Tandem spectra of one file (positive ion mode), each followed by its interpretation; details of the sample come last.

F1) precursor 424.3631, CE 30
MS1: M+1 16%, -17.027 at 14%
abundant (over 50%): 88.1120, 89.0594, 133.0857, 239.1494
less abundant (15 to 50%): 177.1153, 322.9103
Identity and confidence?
The ion is C22H50NO6+. (p = 0.98). Retention time: 1374 s.
Annotated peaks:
- m/z 239.1494 C10H23O6+ (C12H27N lost)

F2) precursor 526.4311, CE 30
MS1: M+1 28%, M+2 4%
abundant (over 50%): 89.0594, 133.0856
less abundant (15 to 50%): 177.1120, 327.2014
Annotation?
Likely formula C27H56O8 ([M+NH4]+, ion C27H60NO8+). (p = 0.99). Retention time: 1385 s.
Chance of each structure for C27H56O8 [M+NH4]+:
- CCCCCCCCCCCCCOCCOCCOCCOCCOCCOCCOCCO (0.19)
- CCCCCCCCCCCC(C)OCCOCCOCCOCCOCCOCCOCCO (in silico) (0.10)
- not listed (0.71)
Annotated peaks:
- m/z 327.2014 C14H31O8+ (C13H29N lost)

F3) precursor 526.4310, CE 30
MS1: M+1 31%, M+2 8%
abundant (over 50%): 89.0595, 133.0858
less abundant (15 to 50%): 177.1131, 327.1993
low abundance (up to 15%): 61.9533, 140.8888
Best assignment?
Likely formula C27H56O8 ([M+NH4]+, ion C27H60NO8+). (p = 0.98). Retention time: 1391 s.
Chance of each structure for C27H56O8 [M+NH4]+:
- CCCCCCCCCCCCCOCCOCCOCCOCCOCCOCCOCCO (0.19)
- CCCCCCCCCCCC(C)OCCOCCOCCOCCOCCOCCOCCO (in silico) (0.10)
- not listed (0.71)

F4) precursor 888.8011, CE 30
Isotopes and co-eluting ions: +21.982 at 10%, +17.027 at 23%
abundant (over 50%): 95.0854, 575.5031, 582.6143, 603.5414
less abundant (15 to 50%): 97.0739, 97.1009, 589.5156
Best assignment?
The ion is C56H106NO6+. Likely class: Glycerolipids. (p = 0.99). Retention time: 1390 s.
Annotated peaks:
- m/z 575.5031 C37H67O4+
- m/z 97.1009 C7H13+
- m/z 95.0854 C7H11+

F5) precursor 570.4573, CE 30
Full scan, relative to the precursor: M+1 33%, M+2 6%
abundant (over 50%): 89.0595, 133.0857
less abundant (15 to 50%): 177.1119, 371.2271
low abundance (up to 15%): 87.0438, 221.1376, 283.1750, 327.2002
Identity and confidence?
Likely formula C29H60O9 ([M+NH4]+, ion C29H64NO9+). (p = 0.96). Retention time: 1384 s.
Chance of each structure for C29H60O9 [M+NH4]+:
- CCCCCCCCCCCC(C)OCCOCCOCCOCCOCCOCCOCCOCCO (0.26)
- CCCCCCCCCCCCCOCCOCCOCCOCCOCCOCCOCCOCCO (0.14)
- CCCCCCCCCCC(CC)OCCOCCOCCOCCOCCOCCOCCOCCO (in silico) (0.04)
- CCCCCCC(CCCCCC)OCCOCCOCCOCCOCCOCCOCCOCCO (in silico) (0.03)
- not listed (0.53)
Annotated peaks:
- m/z 371.2271 C16H35O9+ (C13H29N lost)
- m/z 177.1119 C8H17O4+
- m/z 133.0857 C6H13O3+
- m/z 89.0595 C4H9O2+

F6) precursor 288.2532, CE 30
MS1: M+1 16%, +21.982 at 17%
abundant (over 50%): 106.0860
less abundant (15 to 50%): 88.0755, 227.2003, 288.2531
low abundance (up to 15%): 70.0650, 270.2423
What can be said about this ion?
Neutral formula C16H33NO3 ([M+H]+); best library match Lauryl diethanolamide, SMILES CCCCCCCCCCCC(=O)N(CCO)CCO. The spectrum does not place double bonds or branches. Retention time: 1389 s.
Annotated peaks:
- m/z 288.2531 precursor
- m/z 270.2423 C16H32NO2+ (H2O lost)
- m/z 227.2003 C14H27O2+ (C2H7NO lost)
- m/z 106.0860 C4H12NO2+ (C12H22O lost)
- m/z 88.0755 C4H10NO+
- m/z 70.0650 C4H8N+

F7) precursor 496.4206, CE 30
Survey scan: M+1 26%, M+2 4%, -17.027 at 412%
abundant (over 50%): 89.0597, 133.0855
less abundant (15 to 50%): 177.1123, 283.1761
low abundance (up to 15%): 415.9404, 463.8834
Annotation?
Likely formula C26H54O7 ([M+NH4]+, ion C26H58NO7+). (p = 0.90). Retention time: 1383 s.
Chance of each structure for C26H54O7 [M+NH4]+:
- 3,6,9,12,15,18-Hexaoxadotriacontan-1-ol, CCCCCCCCCCCCCCOCCOCCOCCOCCOCCOCCO (0.30)
- CCCCCCCCCCCCC(C)OCCOCCOCCOCCOCCOCCO (in silico) (0.07)
- not listed (0.63)

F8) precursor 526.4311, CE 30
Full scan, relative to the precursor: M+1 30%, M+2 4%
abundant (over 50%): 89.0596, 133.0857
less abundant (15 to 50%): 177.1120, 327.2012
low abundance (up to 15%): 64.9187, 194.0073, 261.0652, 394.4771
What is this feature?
Likely formula C27H56O8 ([M+NH4]+, ion C27H60NO8+). (p = 0.97). Retention time: 1380 s.
Chance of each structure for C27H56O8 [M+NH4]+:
- CCCCCCCCCCCCCOCCOCCOCCOCCOCCOCCOCCO (0.19)
- CCCCCCCCCCCC(C)OCCOCCOCCOCCOCCOCCOCCO (in silico) (0.10)
- not listed (0.71)
Annotated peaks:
- m/z 327.2012 C14H31O8+ (C13H29N lost)

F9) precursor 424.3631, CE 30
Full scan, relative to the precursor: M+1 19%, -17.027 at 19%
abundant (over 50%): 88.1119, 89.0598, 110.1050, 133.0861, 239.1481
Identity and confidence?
The ion is C22H50NO6+. (p = 0.90). Retention time: 1386 s.
Annotated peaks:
- m/z 239.1481 C10H23O6+ (C12H27N lost)

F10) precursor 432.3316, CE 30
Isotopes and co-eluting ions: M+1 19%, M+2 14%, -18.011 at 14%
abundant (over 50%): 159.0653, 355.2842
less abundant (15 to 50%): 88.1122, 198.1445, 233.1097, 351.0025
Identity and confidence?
The ion is C23H46NO6+. (p = 0.96). Retention time: 1388 s.
Annotated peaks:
- m/z 355.2842 C21H39O4+ (C2H7NO2 lost)
- m/z 159.0653 C7H11O4+

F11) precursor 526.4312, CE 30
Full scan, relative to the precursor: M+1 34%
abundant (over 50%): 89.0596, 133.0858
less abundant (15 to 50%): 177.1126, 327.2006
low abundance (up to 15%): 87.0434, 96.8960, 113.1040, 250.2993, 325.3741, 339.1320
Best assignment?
Likely formula C27H56O8 ([M+NH4]+, ion C27H60NO8+). (p = 0.97). Retention time: 1374 s.
Chance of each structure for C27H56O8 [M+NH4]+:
- CCCCCCCCCCCCCOCCOCCOCCOCCOCCOCCOCCO (0.19)
- CCCCCCCCCCCC(C)OCCOCCOCCOCCOCCOCCOCCO (in silico) (0.10)
- not listed (0.71)
Annotated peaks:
- m/z 327.2006 C14H31O8+ (C13H29N lost)
- m/z 87.0434 C4H7O2+

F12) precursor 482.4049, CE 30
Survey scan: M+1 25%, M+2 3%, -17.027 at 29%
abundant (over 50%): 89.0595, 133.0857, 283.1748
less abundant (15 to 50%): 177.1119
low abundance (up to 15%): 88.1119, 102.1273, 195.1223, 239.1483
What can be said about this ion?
Likely formula C25H52O7 ([M+NH4]+, ion C25H56NO7+). Likely class: Organooxygen compounds. (p = 0.93). Retention time: 1392 s.
Chance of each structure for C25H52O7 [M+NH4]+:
- CCCCCCCCCCCCCOCCOCCOCCOCCOCCOCCO (0.28)
- CCCCCCCCCCCC(C)OCCOCCOCCOCCOCCOCCO (in silico) (0.06)
- not listed (0.66)
Annotated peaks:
- m/z 283.1748 C12H27O7+ (C13H29N lost)
- m/z 239.1483 C10H23O6+
- m/z 195.1223 C8H19O5+

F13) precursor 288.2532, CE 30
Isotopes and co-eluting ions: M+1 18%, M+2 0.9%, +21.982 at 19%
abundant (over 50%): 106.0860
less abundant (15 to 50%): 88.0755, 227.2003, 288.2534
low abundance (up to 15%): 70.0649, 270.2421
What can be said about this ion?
[M+H]+ of Lauryl diethanolamide (C16H33NO3); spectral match. CCCCCCCCCCCC(=O)N(CCO)CCO Chain, branch and double-bond positions are not determined. Retention time: 1378 s.
Annotated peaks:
- m/z 288.2534 precursor
- m/z 270.2421 C16H32NO2+ (H2O lost)
- m/z 227.2003 C14H27O2+ (C2H7NO lost)
- m/z 106.0860 C4H12NO2+ (C12H22O lost)
- m/z 88.0755 C4H10NO+
- m/z 70.0649 C4H8N+

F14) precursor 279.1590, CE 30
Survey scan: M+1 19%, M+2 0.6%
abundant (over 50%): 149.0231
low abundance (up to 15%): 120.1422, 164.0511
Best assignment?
The ion is C16H23O4+. Likely class: Benzene and substituted derivatives. (p = 0.98). Retention time: 1377 s.
Chance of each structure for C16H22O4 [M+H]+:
- Dibutyl phthalate, CCCCOC(=O)c1ccccc1C(=O)OCCCC (0.26)
- Diisobutyl phthalate, CC(C)COC(=O)c1ccccc1C(=O)OCC(C)C (0.06)
- Octyl hydrogen phthalate, CCCCCCCCOC(=O)c1ccccc1C(=O)O (0.05)
- not listed (0.63)
Annotated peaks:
- m/z 149.0231 C8H5O3+ (C8H18O lost)

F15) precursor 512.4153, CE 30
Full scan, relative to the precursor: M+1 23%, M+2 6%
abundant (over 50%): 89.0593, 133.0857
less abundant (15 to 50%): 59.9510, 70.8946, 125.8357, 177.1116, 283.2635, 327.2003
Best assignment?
Likely formula C26H54O8 ([M+NH4]+, ion C26H58NO8+). (p = 0.94). Retention time: 1387 s.
Chance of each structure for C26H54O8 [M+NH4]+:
- Dodecylheptaglycol, CCCCCCCCCCCCOCCOCCOCCOCCOCCOCCOCCO (0.30)
- CCCCCCCCCCC(C)OCCOCCOCCOCCOCCOCCOCCO (in silico) (0.05)
- not listed (0.65)
Annotated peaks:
- m/z 327.2003 C14H31O8+ (C12H27N lost)
- m/z 177.1116 C8H17O4+
- m/z 133.0857 C6H13O3+
- m/z 89.0593 C4H9O2+

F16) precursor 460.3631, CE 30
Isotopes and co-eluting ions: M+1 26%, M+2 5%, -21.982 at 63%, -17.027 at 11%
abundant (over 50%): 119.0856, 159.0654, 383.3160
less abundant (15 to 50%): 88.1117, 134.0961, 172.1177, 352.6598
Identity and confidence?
The ion is C25H50NO6+. (p = 0.96). Retention time: 1390 s.
Annotated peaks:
- m/z 159.0654 C7H11O4+
- m/z 119.0856 C9H11+

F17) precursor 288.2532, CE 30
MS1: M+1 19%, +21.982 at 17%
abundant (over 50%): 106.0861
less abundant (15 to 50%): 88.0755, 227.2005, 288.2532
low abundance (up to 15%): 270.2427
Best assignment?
Level 2: Lauryl diethanolamide | C16H33NO3 | [M+H]+ | CCCCCCCCCCCC(=O)N(CCO)CCO Chain, branch and double-bond positions are not determined. Retention time: 1383 s.
Annotated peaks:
- m/z 288.2532 precursor
- m/z 270.2427 C16H32NO2+ (H2O lost)
- m/z 227.2005 C14H27O2+ (C2H7NO lost)
- m/z 106.0861 C4H12NO2+ (C12H22O lost)
- m/z 88.0755 C4H10NO+

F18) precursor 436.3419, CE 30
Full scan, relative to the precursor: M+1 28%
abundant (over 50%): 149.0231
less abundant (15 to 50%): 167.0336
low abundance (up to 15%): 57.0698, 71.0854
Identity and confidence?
Likely formula C26H42O4 ([M+NH4]+, ion C26H46NO4+). Likely class: Benzene and substituted derivatives. (p = 0.96). Retention time: 1383 s.
Annotated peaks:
- m/z 167.0336 C8H7O4+
- m/z 149.0231 C8H5O3+
- m/z 71.0854 C5H11+
- m/z 57.0698 C4H9+

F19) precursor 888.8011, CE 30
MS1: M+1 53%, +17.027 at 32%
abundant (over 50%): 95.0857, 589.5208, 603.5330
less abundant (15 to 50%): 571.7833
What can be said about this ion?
Likely formula C56H102O6 ([M+NH4]+, ion C56H106NO6+). (p = 0.94). Retention time: 1384 s.
Annotated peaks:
- m/z 603.5330 C39H71O4+
- m/z 95.0857 C7H11+

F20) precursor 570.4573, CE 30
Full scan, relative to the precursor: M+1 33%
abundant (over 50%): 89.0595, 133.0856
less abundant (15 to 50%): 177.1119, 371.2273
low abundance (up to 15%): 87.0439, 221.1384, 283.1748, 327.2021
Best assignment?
Likely formula C29H60O9 ([M+NH4]+, ion C29H64NO9+). (p = 0.96). Retention time: 1378 s.
Chance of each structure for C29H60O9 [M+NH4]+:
- CCCCCCCCCCCC(C)OCCOCCOCCOCCOCCOCCOCCOCCO (0.26)
- CCCCCCCCCCCCCOCCOCCOCCOCCOCCOCCOCCOCCO (0.14)
- CCCCCCCCCCC(CC)OCCOCCOCCOCCOCCOCCOCCOCCO (in silico) (0.04)
- CCCCCCC(CCCCCC)OCCOCCOCCOCCOCCOCCOCCOCCO (in silico) (0.03)
- not listed (0.53)
Annotated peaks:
- m/z 371.2273 C16H35O9+ (C13H29N lost)
- m/z 177.1119 C8H17O4+
- m/z 133.0856 C6H13O3+
- m/z 89.0595 C4H9O2+

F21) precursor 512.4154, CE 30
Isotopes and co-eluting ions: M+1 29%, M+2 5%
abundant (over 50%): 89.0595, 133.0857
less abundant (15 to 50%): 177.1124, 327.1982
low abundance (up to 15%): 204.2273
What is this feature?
Likely formula C26H54O8 ([M+NH4]+, ion C26H58NO8+). (p = 0.96). Retention time: 1392 s.
Chance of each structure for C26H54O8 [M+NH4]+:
- Dodecylheptaglycol, CCCCCCCCCCCCOCCOCCOCCOCCOCCOCCOCCO (0.30)
- CCCCCCCCCCC(C)OCCOCCOCCOCCOCCOCCOCCO (in silico) (0.05)
- not listed (0.65)
Annotated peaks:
- m/z 177.1124 C8H17O4+
- m/z 133.0857 C6H13O3+
- m/z 89.0595 C4H9O2+

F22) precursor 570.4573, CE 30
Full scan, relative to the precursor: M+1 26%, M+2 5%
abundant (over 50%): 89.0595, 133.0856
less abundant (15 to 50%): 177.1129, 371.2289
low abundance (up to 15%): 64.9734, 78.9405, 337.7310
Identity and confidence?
Likely formula C29H60O9 ([M+NH4]+, ion C29H64NO9+). (p = 0.95). Retention time: 1389 s.
Chance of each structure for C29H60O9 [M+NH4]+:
- CCCCCCCCCCCC(C)OCCOCCOCCOCCOCCOCCOCCOCCO (0.26)
- CCCCCCCCCCCCCOCCOCCOCCOCCOCCOCCOCCOCCO (0.14)
- CCCCCCCCCCC(CC)OCCOCCOCCOCCOCCOCCOCCOCCO (in silico) (0.04)
- CCCCCCC(CCCCCC)OCCOCCOCCOCCOCCOCCOCCOCCO (in silico) (0.03)
- not listed (0.53)
Annotated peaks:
- m/z 133.0856 C6H13O3+
- m/z 89.0595 C4H9O2+

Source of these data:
Source: Caenorhabditis elegans
Mass spectrometer: Thermo Orbitrap ID-X Tribrid
Run details: time: day 1 adult; method: positive mode lipidomics, C18; medium: NGM plates with OP50, 51 mM NaCl; genotype: osm-8(dr170) ptr-23(dr180) double mutant; material: whole worms (day 1 adults); sample source: C.Elegans tissue
Data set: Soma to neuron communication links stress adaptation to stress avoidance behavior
